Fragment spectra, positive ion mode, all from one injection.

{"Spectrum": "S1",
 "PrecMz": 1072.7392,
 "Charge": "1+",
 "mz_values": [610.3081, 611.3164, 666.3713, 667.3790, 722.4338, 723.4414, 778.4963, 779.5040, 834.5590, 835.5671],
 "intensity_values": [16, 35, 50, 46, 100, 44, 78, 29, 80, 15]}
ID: Unassigned. Eluted at 1130 s. CE 27.5.

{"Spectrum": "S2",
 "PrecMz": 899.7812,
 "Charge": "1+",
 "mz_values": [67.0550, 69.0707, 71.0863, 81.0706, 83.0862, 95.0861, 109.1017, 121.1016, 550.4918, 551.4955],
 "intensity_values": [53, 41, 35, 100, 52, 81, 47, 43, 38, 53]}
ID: The ion is C56H103N2O6+. This ion alone may not settle the call. Eluted at 1144 s. CE 27.5.
Annotated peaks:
- m/z 551.4955 C37H63N2O+
- m/z 121.1016 C9H13+
- m/z 109.1017 C8H13+
- m/z 95.0861 C7H11+
- m/z 83.0862 C6H11+
- m/z 81.0706 C6H9+
- m/z 71.0863 C5H11+
- m/z 69.0707 C5H9+
- m/z 67.0550 C5H7+

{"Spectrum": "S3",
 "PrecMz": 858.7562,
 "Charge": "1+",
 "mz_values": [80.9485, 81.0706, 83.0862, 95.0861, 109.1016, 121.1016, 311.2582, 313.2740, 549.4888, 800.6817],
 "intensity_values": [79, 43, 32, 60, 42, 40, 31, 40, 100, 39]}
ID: The ion is C54H100NO6+. Class: Glycerolipids. Eluted at 1169 s. CE 27.5.
Annotated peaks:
- m/z 800.6817 C50H90NO6+ loss of C4H10
- m/z 549.4888 C35H65O4+
- m/z 313.2740 C19H37O3+
- m/z 311.2582 C19H35O3+
- m/z 121.1016 C9H13+
- m/z 109.1016 C8H13+
- m/z 95.0861 C7H11+
- m/z 83.0862 C6H11+
- m/z 81.0706 C6H9+

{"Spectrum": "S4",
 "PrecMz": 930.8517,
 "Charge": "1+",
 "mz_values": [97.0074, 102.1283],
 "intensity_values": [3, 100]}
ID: Not annotated. Eluted at 1172 s. CE 27.5.

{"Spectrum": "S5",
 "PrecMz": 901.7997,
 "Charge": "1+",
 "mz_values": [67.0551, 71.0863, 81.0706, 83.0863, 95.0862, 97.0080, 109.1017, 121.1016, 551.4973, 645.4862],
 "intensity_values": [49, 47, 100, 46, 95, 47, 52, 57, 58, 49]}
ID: The ion is C56H105N2O6+. This ion alone may not settle the call. Eluted at 1188 s. CE 27.5.
Annotated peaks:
- m/z 121.1016 C9H13+
- m/z 109.1017 C8H13+
- m/z 95.0862 C7H11+
- m/z 83.0863 C6H11+
- m/z 81.0706 C6H9+
- m/z 71.0863 C5H11+
- m/z 67.0551 C5H7+

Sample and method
Sample origin: Homo sapiens
MS platform: Thermo Q Exactive Orbitrap
Sample: time: day 12; strain: TERT-hWA; treatment: adipogenic differentiation cocktail; material: Adipocyte spheroids; extract: hexane phase; method: hexane phase; reversed phase C18; positive mode
Data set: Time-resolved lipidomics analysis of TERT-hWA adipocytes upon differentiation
